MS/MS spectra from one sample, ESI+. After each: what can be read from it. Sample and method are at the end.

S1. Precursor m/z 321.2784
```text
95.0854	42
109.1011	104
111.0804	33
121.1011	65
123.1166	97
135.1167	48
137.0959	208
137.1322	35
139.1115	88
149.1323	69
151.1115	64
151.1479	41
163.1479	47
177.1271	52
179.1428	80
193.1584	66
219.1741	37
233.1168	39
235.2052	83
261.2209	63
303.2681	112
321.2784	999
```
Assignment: Likely formula C21H36O2 ([M+H]+, ion C21H37O2+). Confidence 0.76. tR 919 s.
Annotated peaks: 95.0854 C7H11+; 109.1011 C8H13+; 111.0804 C7H11O+; 121.1011 C9H13+; 123.1166 C9H15+; 135.1167 C10H15+; 137.0959 C9H13O+; 137.1322 C10H17+; 139.1115 C9H15O+; 149.1323 C11H17+; 151.1115 C10H15O+; 151.1479 C11H19+; 163.1479 C12H19+; 177.1271 C12H17O+; 179.1428 C12H19O+; 193.1584 C13H21O+; 219.1741 C15H23O+; 235.2052 C16H27O+; 261.2209 C18H29O+; 303.2681 C21H35O+; 321.2784 precursor

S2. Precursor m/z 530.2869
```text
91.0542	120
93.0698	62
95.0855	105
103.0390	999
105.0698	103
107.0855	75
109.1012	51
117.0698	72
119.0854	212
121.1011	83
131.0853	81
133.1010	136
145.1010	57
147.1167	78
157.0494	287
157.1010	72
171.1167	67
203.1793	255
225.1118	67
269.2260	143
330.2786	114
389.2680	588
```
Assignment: Likely formula C26H44NO8P ([M+H]+, ion C26H45NO8P+). Class: Glycerophospholipids. Confidence 0.98. tR 1016 s.
Annotated peaks: 91.0542 C7H7+; 93.0698 C7H9+; 95.0855 C7H11+; 103.0390 C4H7O3+; 105.0698 C8H9+; 107.0855 C8H11+; 109.1012 C8H13+; 117.0698 C9H9+; 119.0854 C9H11+; 121.1011 C9H13+; 131.0853 C10H11+; 133.1010 C10H13+; 145.1010 C11H13+; 147.1167 C11H15+; 157.0494 C7H9O4+; 157.1010 C12H13+; 171.1167 C13H15+; 203.1793 C15H23+; 225.1118 C12H17O4+; 269.2260 C20H29+; 330.2786 C22H36NO+; 389.2680 C24H37O4+
Ranked candidates for C26H44NO8P [M+H]+: 0.07 CCCCCC=CCC=CCC=CCC=CCCCC(=O)OCC(COP(=O)(O)OCCN)OC=O (in silico); 0.06 CCCCCC=CCC=CCC=CCC=CCCCC(=O)OC(COC=O)COP(=O)(O)OCCN (in silico); 0.87 not listed

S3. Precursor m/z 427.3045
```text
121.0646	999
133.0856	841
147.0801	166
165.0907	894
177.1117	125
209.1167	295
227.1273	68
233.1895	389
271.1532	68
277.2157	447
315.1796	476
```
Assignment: Likely formula C24H42O6 ([M+H]+, ion C24H43O6+). Class: Benzene and substituted derivatives. Confidence 1.00. tR 853 s.
Annotated peaks: 121.0646 C8H9O+; 147.0801 C10H11O+; 165.0907 C10H13O2+; 209.1167 C12H17O3+; 227.1273 C12H19O4+; 233.1895 C16H25O+; 271.1532 C14H23O5+; 277.2157 C18H29O2+; 315.1796 C16H27O6+
Ranked candidates for C24H42O6 [M+H]+: 0.52 CC(C)(C)CC(C)(C)c1ccc(OCCOCCOCCOCCOCCO)cc1; 0.04 CCCCCC(C)(C)c1ccc(OCCOCCOCCOCCOCCO)cc1; 0.44 not listed

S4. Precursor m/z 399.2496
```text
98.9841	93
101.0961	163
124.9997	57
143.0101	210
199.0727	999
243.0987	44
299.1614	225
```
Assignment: Tri(butoxyethyl)phosphate, C18H39O7P, [M+H]+, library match (level 2). SMILES CCCCOCCOP(=O)(OCCOCCCC)OCCOCCCC. Belongs to Organic phosphoric acids and derivatives. tR 840 s.
Annotated peaks: 98.9841 H4O4P+; 101.0961 C6H13O+ from *CCOCCCC; 124.9997 C2H6O4P+; 143.0101 C2H8O5P+; 199.0727 C6H16O5P+; 243.0987 C8H20O6P+; 299.1614 C12H28O6P+ from *OP(=O)(OCCOCCCC)OCCOCCCC

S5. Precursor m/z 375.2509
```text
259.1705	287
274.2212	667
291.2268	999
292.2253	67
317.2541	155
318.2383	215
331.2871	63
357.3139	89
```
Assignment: No confident match or formula. tR 950 s.

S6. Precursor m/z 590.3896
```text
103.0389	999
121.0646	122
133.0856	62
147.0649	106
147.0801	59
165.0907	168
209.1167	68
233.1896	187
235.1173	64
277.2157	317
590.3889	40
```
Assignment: Likely formula C30H52O10 ([M+NH4]+, ion C30H56NO10+). Class: Benzene and substituted derivatives. Confidence 0.98. tR 932 s.
Annotated peaks: 103.0389 C4H7O3+; 121.0646 C8H9O+; 133.0856 C6H13O3+; 147.0649 C6H11O4+; 147.0801 C10H11O+; 165.0907 C10H13O2+; 209.1167 C12H17O3+; 233.1896 C16H25O+; 235.1173 C10H19O6+; 277.2157 C18H29O2+; 590.3889 precursor
Ranked candidates for C30H52O10 [M+NH4]+: 0.20 CC(C)(C)CC(C)(C)c1ccc(OCCOCCOCCOCCOCCOCCOCCOCC(=O)O)cc1 (in silico); 0.08 CCCCCCCCc1ccc(OCCOCCOCCOCCOCCOCCOCCOCC(=O)O)cc1; 0.72 not listed

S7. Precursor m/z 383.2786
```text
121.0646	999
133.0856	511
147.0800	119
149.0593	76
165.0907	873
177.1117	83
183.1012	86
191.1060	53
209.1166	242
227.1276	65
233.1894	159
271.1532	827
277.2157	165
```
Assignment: Likely formula C22H38O5 ([M+H]+, ion C22H39O5+). Class: Benzene and substituted derivatives. Confidence 1.00. tR 867 s.
Annotated peaks: 121.0646 C8H9O+; 147.0800 C10H11O+; 149.0593 C9H9O2+; 165.0907 C10H13O2+; 183.1012 C10H15O3+; 191.1060 C12H15O2+; 209.1166 C12H17O3+; 227.1276 C12H19O4+; 233.1894 C16H25O+; 271.1532 C14H23O5+; 277.2157 C18H29O2+
Ranked candidates for C22H38O5 [M+H]+: 0.56 Triton X-45(n=4), CC(C)(C)CC(C)(C)c1ccc(OCCOCCOCCOCCO)cc1; 0.44 not listed

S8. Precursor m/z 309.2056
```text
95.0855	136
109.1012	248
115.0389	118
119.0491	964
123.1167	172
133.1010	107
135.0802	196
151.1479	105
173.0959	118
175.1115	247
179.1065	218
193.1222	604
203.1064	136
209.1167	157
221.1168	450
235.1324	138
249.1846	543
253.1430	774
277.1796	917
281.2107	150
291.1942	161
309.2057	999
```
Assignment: Ion formula C18H29O4+; adduct and structure open. Confidence 0.93. tR 983 s.
Annotated peaks: 95.0855 C7H11+; 109.1012 C8H13+; 115.0389 C5H7O3+; 119.0491 C8H7O+; 123.1167 C9H15+; 133.1010 C10H13+; 135.0802 C9H11O+; 151.1479 C11H19+; 175.1115 C12H15O+; 179.1065 C11H15O2+; 193.1222 C12H17O2+; 209.1167 C12H17O3+; 221.1168 C13H17O3+; 235.1324 C14H19O3+; 249.1846 C16H25O2+; 253.1430 C14H21O4+; 277.1796 C17H25O3+; 281.2107 C17H29O3+; 291.1942 C18H27O3+; 309.2057 precursor

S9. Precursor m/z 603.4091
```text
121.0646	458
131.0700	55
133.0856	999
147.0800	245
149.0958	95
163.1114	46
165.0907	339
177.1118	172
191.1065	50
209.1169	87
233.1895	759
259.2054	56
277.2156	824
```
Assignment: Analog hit: Nonoxynol-9 | CCCCCCCCCc1ccc(OCCOCCOCCOCCOCCOCCOCCOCCOCCO)cc1 | [M+H]+ | delta -14.0157 | -CH2. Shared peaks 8, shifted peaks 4. So [M+H]+ of C32H58O10. Probably one CH2 fewer (demethylated form or lower homolog); the site is not known. Treat the relationship as a lead only. tR 801 s.
Annotated peaks: 121.0646 C8H9O+; 133.0856 C6H13O3+; 147.0800 C10H11O+; 165.0907 C10H13O2+; 177.1118 C8H17O4+; 209.1169 C12H17O3+; 233.1895 C16H25O+; 277.2156 C18H29O2+

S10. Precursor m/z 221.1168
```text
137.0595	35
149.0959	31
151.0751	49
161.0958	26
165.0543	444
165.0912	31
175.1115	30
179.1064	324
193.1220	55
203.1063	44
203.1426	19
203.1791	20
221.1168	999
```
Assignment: Ion formula C13H17O3+; adduct and structure open. Confidence 1.00. tR 741 s.
Annotated peaks: 137.0595 C8H9O2+; 149.0959 C10H13O+; 151.0751 C9H11O2+; 161.0958 C11H13O+; 165.0543 C9H9O3+; 165.0912 C10H13O2+; 175.1115 C12H15O+; 179.1064 C11H15O2+; 193.1220 C12H17O2+; 203.1063 C13H15O2+; 221.1168 precursor

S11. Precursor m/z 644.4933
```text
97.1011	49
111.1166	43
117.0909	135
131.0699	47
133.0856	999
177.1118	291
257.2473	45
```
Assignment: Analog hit: Polidocanol | CCCCCCCCCCCCOCCOCCOCCOCCOCCOCCOCCOCCOCCO | [M+NH4]+ | delta +44.0262 | +C2H4O. (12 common, 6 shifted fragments) Formula C32H66O11, [M+NH4]+. The formula is firmer than the structure. tR 1052 s.
Annotated peaks: 97.1011 C7H13+; 111.1166 C8H15+; 117.0909 C6H13O2+; 131.0699 C6H11O3+; 133.0856 C6H13O3+; 177.1118 C8H17O4+; 257.2473 C16H33O2+

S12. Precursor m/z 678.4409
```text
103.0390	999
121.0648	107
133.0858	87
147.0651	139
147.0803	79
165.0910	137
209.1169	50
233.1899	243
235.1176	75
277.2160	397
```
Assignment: Likely formula C34H60O12 ([M+NH4]+, ion C34H64NO12+). Confidence 0.99. tR 892 s.
Annotated peaks: 103.0390 C4H7O3+; 121.0648 C8H9O+; 133.0858 C6H13O3+; 147.0651 C6H11O4+; 147.0803 C10H11O+; 165.0910 C10H13O2+; 209.1169 C12H17O3+; 233.1899 C16H25O+; 235.1176 C10H19O6+; 277.2160 C18H29O2+
Ranked candidates for C34H60O12 [M+NH4]+: 0.14 CC(C)(C)CC(C)(C)c1ccc(OCCOCCOCCOCCOCCOCCOCCOCCOCCOCC(=O)O)cc1 (in silico); 0.14 CCCCCCCCc1ccc(OCCOCCOCCOCCOCCOCCOCCOCCOCCOCC(=O)O)cc1; 0.72 not listed

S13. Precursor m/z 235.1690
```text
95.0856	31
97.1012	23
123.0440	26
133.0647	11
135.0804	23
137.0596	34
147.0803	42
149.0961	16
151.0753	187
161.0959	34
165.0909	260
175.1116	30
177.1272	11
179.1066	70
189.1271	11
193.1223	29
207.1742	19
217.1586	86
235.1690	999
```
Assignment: Likely formula C15H22O2 ([M+H]+, ion C15H23O2+). Class: Organooxygen compounds. Confidence 0.98. tR 884 s.
Annotated peaks: 95.0856 C7H11+; 97.1012 C7H13+; 123.0440 C7H7O2+; 133.0647 C9H9O+; 135.0804 C9H11O+; 137.0596 C8H9O2+; 147.0803 C10H11O+; 149.0961 C10H13O+; 151.0753 C9H11O2+; 161.0959 C11H13O+; 165.0909 C10H13O2+; 175.1116 C12H15O+; 177.1272 C12H17O+; 179.1066 C11H15O2+; 189.1271 C13H17O+; 193.1223 C12H17O2+; 207.1742 C14H23O+; 217.1586 C15H21O+; 235.1690 precursor

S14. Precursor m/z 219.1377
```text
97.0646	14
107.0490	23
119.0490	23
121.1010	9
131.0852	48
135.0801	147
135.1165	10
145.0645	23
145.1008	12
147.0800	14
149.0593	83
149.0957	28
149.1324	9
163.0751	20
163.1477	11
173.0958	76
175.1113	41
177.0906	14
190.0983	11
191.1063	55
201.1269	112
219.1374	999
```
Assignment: Ion formula C14H19O2+; adduct and structure open. Confidence 0.99. tR 1007 s.
Annotated peaks: 97.0646 C6H9O+; 107.0490 C7H7O+; 119.0490 C8H7O+; 121.1010 C9H13+; 131.0852 C10H11+; 135.0801 C9H11O+; 135.1165 C10H15+; 145.0645 C10H9O+; 145.1008 C11H13+; 147.0800 C10H11O+; 149.0593 C9H9O2+; 149.0957 C10H13O+; 149.1324 C11H17+; 163.0751 C10H11O2+; 163.1477 C12H19+; 173.0958 C12H13O+; 175.1113 C12H15O+; 177.0906 C11H13O2+; 191.1063 C12H15O2+; 201.1269 C14H17O+; 219.1374 precursor

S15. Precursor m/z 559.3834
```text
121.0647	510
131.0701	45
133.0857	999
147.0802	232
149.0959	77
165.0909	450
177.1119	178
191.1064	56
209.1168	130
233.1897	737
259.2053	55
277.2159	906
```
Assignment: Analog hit: Nonoxynol-9 | CCCCCCCCCc1ccc(OCCOCCOCCOCCOCCOCCOCCOCCOCCO)cc1 | [M+H]+ | delta -58.0419 | -C3H6O. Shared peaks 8, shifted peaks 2. Likely C30H54O9, observed as [M+H]+. Treat the relationship as a lead only. tR 816 s.
Annotated peaks: 121.0647 C8H9O+; 133.0857 C6H13O3+; 147.0802 C10H11O+; 165.0909 C10H13O2+; 177.1119 C8H17O4+; 209.1168 C12H17O3+; 233.1897 C16H25O+; 277.2159 C18H29O2+

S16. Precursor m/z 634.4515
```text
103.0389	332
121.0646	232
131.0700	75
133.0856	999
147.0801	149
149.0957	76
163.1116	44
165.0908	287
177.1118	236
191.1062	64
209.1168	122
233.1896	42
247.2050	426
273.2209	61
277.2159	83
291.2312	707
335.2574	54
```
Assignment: [M+NH4]+ of C33H60O10: Nonoxynol-9, CCCCCCCCCc1ccc(OCCOCCOCCOCCOCCOCCOCCOCCOCCO)cc1, or an isomer much like it. Class: Phenol ethers. Confidence 0.96. tR 972 s.
Annotated peaks: 103.0389 C4H7O3+; 121.0646 C8H9O+; 131.0700 C6H11O3+; 133.0856 C6H13O3+; 147.0801 C10H11O+; 149.0957 C10H13O+; 163.1116 C11H15O+; 165.0908 C10H13O2+; 177.1118 C8H17O4+; 191.1062 C12H15O2+; 209.1168 C12H17O3+; 233.1896 C16H25O+; 247.2050 C17H27O+; 273.2209 C19H29O+; 277.2159 C18H29O2+; 291.2312 C19H31O2+; 335.2574 C21H35O3+
Ranked candidates for C33H60O10 [M+NH4]+: 0.26 Nonoxynol-9, CCCCCCCCCc1ccc(OCCOCCOCCOCCOCCOCCOCCOCCOCCO)cc1; 0.07 CCC(C)CCC(CC)c1ccc(OCCOCCOCCOCCOCCOCCOCCOCCOCCO)cc1; 0.06 CCC(C)CC(C)(CC)c1ccc(OCCOCCOCCOCCOCCOCCOCCOCCOCCO)cc1; 0.05 CCCCCCC(C)(C)c1ccc(OCCOCCOCCOCCOCCOCCOCCOCCOCCO)cc1; 0.56 not listed

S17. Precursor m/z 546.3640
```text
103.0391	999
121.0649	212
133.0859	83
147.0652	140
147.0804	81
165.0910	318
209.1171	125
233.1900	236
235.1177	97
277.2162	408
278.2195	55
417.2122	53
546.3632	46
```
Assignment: Likely formula C28H48O9 ([M+NH4]+, ion C28H52NO9+). Class: Benzene and substituted derivatives. Confidence 0.99. tR 954 s.
Annotated peaks: 103.0391 C4H7O3+; 121.0649 C8H9O+; 133.0859 C6H13O3+; 147.0652 C6H11O4+; 147.0804 C10H11O+; 165.0910 C10H13O2+; 209.1171 C12H17O3+; 233.1900 C16H25O+; 235.1177 C10H19O6+; 277.2162 C18H29O2+; 417.2122 C20H33O9+; 546.3632 precursor
Ranked candidates for C28H48O9 [M+NH4]+: 0.21 CC(C)(C)CC(C)(C)c1ccc(OCCOCCOCCOCCOCCOCCOCC(=O)O)cc1 (in silico); 0.79 not listed

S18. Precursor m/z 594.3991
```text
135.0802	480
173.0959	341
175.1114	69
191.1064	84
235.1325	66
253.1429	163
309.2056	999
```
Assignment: Likely formula C33H52O8 ([M+NH4]+, ion C33H56NO8+). Class: Benzene and substituted derivatives. Confidence 0.99. tR 942 s.
Annotated peaks: 135.0802 C9H11O+; 173.0959 C12H13O+; 175.1114 C12H15O+; 191.1064 C12H15O2+; 235.1325 C14H19O3+; 253.1429 C14H21O4+; 309.2056 C18H29O4+
Ranked candidates for C33H52O8 [M+NH4]+: 0.21 CCCCOCCOCC(O)COc1ccc(C(C)(C)c2ccc(OCC(O)COCCOCCCC)cc2)cc1 (in silico); 0.79 not listed

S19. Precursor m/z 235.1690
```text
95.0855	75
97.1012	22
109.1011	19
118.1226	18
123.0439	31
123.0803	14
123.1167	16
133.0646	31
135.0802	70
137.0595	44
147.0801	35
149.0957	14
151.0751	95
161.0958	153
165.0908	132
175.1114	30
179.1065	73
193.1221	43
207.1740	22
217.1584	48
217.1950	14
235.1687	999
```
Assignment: Likely formula C15H22O2 ([M+H]+, ion C15H23O2+). Confidence 0.93. tR 951 s.
Annotated peaks: 95.0855 C7H11+; 97.1012 C7H13+; 109.1011 C8H13+; 123.0439 C7H7O2+; 123.0803 C8H11O+; 123.1167 C9H15+; 133.0646 C9H9O+; 135.0802 C9H11O+; 137.0595 C8H9O2+; 147.0801 C10H11O+; 149.0957 C10H13O+; 151.0751 C9H11O2+; 161.0958 C11H13O+; 165.0908 C10H13O2+; 175.1114 C12H15O+; 179.1065 C11H15O2+; 193.1221 C12H17O2+; 207.1740 C14H23O+; 217.1584 C15H21O+; 235.1687 precursor

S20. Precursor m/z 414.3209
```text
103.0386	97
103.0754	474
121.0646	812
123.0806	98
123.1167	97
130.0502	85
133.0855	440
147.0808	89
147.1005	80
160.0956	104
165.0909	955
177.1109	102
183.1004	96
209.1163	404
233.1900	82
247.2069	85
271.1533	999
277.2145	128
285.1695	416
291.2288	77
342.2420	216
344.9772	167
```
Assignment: Likely formula C23H40O5 ([M+NH4]+, ion C23H44NO5+). Confidence 0.93. tR 1035 s.
Annotated peaks: 103.0386 C4H7O3+; 103.0754 C5H11O2+; 121.0646 C8H9O+; 123.0806 C8H11O+; 123.1167 C9H15+; 147.0808 C10H11O+; 147.1005 C7H15O3+; 160.0956 C7H14NO3+; 165.0909 C10H13O2+; 183.1004 C10H15O3+; 209.1163 C12H17O3+; 271.1533 C14H23O5+; 285.1695 C15H25O5+
Ranked candidates for C23H40O5 [M+NH4]+: 0.18 CCCCCCC(C)(C)c1ccc(OCCOCCOCCOCCO)cc1; 0.82 not listed

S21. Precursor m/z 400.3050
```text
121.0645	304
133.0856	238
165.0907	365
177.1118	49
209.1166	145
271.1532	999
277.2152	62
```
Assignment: Likely formula C22H38O5 ([M+NH4]+, ion C22H42NO5+). Confidence 1.00. tR 904 s.
Annotated peaks: 121.0645 C8H9O+; 165.0907 C10H13O2+; 209.1166 C12H17O3+; 271.1532 C14H23O5+
Ranked candidates for C22H38O5 [M+NH4]+: 0.53 Triton X-45(n=4), CC(C)(C)CC(C)(C)c1ccc(OCCOCCOCCOCCO)cc1; 0.04 CCCCCC(C)(C)c1ccc(OCCOCCOCCOCCO)cc1; 0.43 not listed

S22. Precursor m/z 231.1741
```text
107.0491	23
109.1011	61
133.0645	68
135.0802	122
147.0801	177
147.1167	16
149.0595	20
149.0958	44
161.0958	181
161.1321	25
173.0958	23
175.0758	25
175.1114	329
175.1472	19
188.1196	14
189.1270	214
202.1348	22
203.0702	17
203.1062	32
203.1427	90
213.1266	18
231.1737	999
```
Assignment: Ion formula C16H23O+; adduct and structure open. Confidence 0.99. tR 700 s.
Annotated peaks: 107.0491 C7H7O+; 109.1011 C8H13+; 133.0645 C9H9O+; 135.0802 C9H11O+; 147.0801 C10H11O+; 147.1167 C11H15+; 149.0958 C10H13O+; 161.0958 C11H13O+; 161.1321 C12H17+; 173.0958 C12H13O+; 175.1114 C12H15O+; 175.1472 C13H19+; 189.1270 C13H17O+; 203.1427 C14H19O+; 231.1737 precursor

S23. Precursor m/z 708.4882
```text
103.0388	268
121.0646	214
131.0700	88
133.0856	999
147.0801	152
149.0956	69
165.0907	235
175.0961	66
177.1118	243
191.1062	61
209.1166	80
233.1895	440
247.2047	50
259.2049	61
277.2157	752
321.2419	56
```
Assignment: Likely formula C36H66O12 ([M+NH4]+, ion C36H70NO12+). Confidence 0.90. tR 833 s.
Annotated peaks: 103.0388 C4H7O3+; 121.0646 C8H9O+; 131.0700 C6H11O3+; 133.0856 C6H13O3+; 147.0801 C10H11O+; 149.0956 C10H13O+; 165.0907 C10H13O2+; 175.0961 C8H15O4+; 177.1118 C8H17O4+; 191.1062 C12H15O2+; 209.1166 C12H17O3+; 233.1895 C16H25O+; 247.2047 C17H27O+; 259.2049 C18H27O+; 277.2157 C18H29O2+; 321.2419 C20H33O3+
Ranked candidates for C36H66O12 [M+NH4]+: 0.27 Octoxynol-11, CC(C)(C)CC(C)(C)c1ccc(OCCOCCOCCOCCOCCOCCOCCOCCOCCOCCOCCO)cc1; 0.20 CCCCCCCCc1ccc(OCCOCCOCCOCCOCCOCCOCCOCCOCCOCCOCCO)cc1; 0.53 not listed

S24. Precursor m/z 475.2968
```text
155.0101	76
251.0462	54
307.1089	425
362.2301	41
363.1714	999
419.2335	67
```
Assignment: Likely formula C28H43O4P ([M+H]+, ion C28H44O4P+). Class: Organic phosphoric acids and derivatives. Confidence 0.96. tR 997 s.
Annotated peaks: 251.0462 C12H12O4P+; 307.1089 C16H20O4P+; 363.1714 C20H28O4P+; 419.2335 C24H36O4P+
Ranked candidates for C28H43O4P [M+H]+: 0.34 bis(2,4-ditert-butylphenyl) hydrogen phosphate, CC(C)(C)c1ccc(OP(=O)(O)Oc2ccc(C(C)(C)C)cc2C(C)(C)C)c(C(C)(C)C)c1; 0.66 not listed

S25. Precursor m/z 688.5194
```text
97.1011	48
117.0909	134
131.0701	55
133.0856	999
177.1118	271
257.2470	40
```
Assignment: Level 3: related to the [M+NH4]+ ion of Polidocanol, CCCCCCCCCCCCOCCOCCOCCOCCOCCOCCOCCOCCOCCO, with +C4H8O2 (+88.0524 Da). 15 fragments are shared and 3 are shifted. That gives C34H70O12 ([M+NH4]+). The formula is firmer than the structure. tR 1038 s.
Annotated peaks: 97.1011 C7H13+; 117.0909 C6H13O2+; 131.0701 C6H11O3+; 133.0856 C6H13O3+; 177.1118 C8H17O4+; 257.2470 C16H33O2+

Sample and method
Species: Homo sapiens
Mass spectrometer: LTQ Orbitrap Velos
Sample metadata: time: 48 h; material: primary lung fibroblasts; treatment: mock infection (control); method: lipidomics LC-MS/MS, HSST3 column, positive mode
Project: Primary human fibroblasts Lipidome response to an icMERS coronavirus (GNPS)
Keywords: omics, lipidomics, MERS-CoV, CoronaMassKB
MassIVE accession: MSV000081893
